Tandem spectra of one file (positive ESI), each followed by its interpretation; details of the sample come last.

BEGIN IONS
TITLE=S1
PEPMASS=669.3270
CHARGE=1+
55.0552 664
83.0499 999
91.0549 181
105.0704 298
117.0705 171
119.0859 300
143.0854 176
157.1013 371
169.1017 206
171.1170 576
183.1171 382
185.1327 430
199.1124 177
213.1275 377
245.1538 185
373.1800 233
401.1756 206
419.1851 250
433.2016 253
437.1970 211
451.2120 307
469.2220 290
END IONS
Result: The ion is C37H49O11+. Confidence 0.99. Collision energy 27.5.
Peak assignments: 55.0552 = C4H7+ | 83.0499 = C5H7O+ | 91.0549 = C7H7+ | 105.0704 = C8H9+ | 117.0705 = C9H9+ | 119.0859 = C9H11+ | 143.0854 = C11H11+ | 157.1013 = C12H13+ | 169.1017 = C13H13+ | 171.1170 = C13H15+ | 183.1171 = C14H15+ | 185.1327 = C14H17+ | 199.1124 = C14H15O+ | 213.1275 = C15H17O+ | 245.1538 = C16H21O2+ | 373.1800 = C25H25O3+ | 401.1756 = C26H25O4+ | 419.1851 = C26H27O5+ | 433.2016 = C27H29O5+ | 437.1970 = C26H29O6+ | 451.2120 = C27H31O6+ | 469.2220 = C27H33O7+

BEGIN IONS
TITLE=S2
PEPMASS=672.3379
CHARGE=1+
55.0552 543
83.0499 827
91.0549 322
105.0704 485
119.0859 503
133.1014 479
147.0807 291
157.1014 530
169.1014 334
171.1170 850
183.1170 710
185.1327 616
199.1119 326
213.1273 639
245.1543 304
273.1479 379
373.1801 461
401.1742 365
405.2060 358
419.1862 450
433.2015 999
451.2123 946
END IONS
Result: Likely formula C36H46O11 ([M+NH4]+, ion C36H50NO11+). Confidence 0.99. Collision energy 27.5.
Peak assignments: 55.0552 = C4H7+ | 83.0499 = C5H7O+ | 91.0549 = C7H7+ | 105.0704 = C8H9+ | 119.0859 = C9H11+ | 133.1014 = C10H13+ | 147.0807 = C10H11O+ | 157.1014 = C12H13+ | 169.1014 = C13H13+ | 171.1170 = C13H15+ | 183.1170 = C14H15+ | 185.1327 = C14H17+ | 199.1119 = C14H15O+ | 213.1273 = C15H17O+ | 245.1543 = C16H21O2+ | 373.1801 = C25H25O3+ | 405.2060 = C26H29O4+ | 419.1862 = C26H27O5+ | 433.2015 = C27H29O5+ | 451.2123 = C27H31O6+

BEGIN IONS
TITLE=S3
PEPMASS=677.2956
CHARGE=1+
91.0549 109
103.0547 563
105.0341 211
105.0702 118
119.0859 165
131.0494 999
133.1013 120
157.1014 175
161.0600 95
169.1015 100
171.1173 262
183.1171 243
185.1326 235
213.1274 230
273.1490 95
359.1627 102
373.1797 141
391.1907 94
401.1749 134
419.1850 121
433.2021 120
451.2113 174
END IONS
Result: The ion is C38H45O11+. Class: Prenol lipids. Confidence 1.00. Collision energy 27.5.
Peak assignments: 91.0549 = C7H7+ | 103.0547 = C8H7+ | 105.0341 = C7H5O+ | 105.0702 = C8H9+ | 119.0859 = C9H11+ | 131.0494 = C9H7O+ | 133.1013 = C10H13+ | 157.1014 = C12H13+ | 161.0600 = C10H9O2+ | 169.1015 = C13H13+ | 171.1173 = C13H15+ | 183.1171 = C14H15+ | 185.1326 = C14H17+ | 213.1274 = C15H17O+ | 273.1490 = C17H21O3+ | 373.1797 = C25H25O3+ | 391.1907 = C25H27O4+ | 401.1749 = C26H25O4+ | 433.2021 = C27H29O5+ | 451.2113 = C27H31O6+

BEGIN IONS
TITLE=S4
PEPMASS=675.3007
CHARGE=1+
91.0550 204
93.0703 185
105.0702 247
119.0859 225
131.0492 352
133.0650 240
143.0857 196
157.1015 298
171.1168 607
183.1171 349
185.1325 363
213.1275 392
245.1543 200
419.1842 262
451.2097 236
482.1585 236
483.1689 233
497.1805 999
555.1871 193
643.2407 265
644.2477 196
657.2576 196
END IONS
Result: Likely formula C35H46O13 ([M+H]+, ion C35H47O13+). Confidence 0.93. Collision energy 27.5.
Peak assignments: 91.0550 = C7H7+ | 93.0703 = C7H9+ | 105.0702 = C8H9+ | 119.0859 = C9H11+ | 131.0492 = C9H7O+ | 133.0650 = C9H9O+ | 143.0857 = C11H11+ | 157.1015 = C12H13+ | 171.1168 = C13H15+ | 183.1171 = C14H15+ | 185.1325 = C14H17+ | 213.1275 = C15H17O+ | 245.1543 = C16H21O2+ | 482.1585 = C26H26O9+• | 497.1805 = C27H29O9+

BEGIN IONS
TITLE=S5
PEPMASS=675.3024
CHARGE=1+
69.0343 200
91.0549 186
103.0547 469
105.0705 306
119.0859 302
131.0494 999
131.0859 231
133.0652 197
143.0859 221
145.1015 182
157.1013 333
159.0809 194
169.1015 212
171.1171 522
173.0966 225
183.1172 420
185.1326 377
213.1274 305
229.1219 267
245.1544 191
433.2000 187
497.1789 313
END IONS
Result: Likely formula C35H46O13 ([M+H]+, ion C35H47O13+). Confidence 0.93. Collision energy 27.5.
Peak assignments: 69.0343 = C4H5O+ | 91.0549 = C7H7+ | 103.0547 = C8H7+ | 105.0705 = C8H9+ | 119.0859 = C9H11+ | 131.0494 = C9H7O+ | 131.0859 = C10H11+ | 133.0652 = C9H9O+ | 143.0859 = C11H11+ | 145.1015 = C11H13+ | 157.1013 = C12H13+ | 159.0809 = C11H11O+ | 169.1015 = C13H13+ | 171.1171 = C13H15+ | 173.0966 = C12H13O+ | 183.1172 = C14H15+ | 185.1326 = C14H17+ | 213.1274 = C15H17O+ | 245.1544 = C16H21O2+

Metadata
Organism listed for the study: Melia azedarach
Instrument: Q Exactive
Title: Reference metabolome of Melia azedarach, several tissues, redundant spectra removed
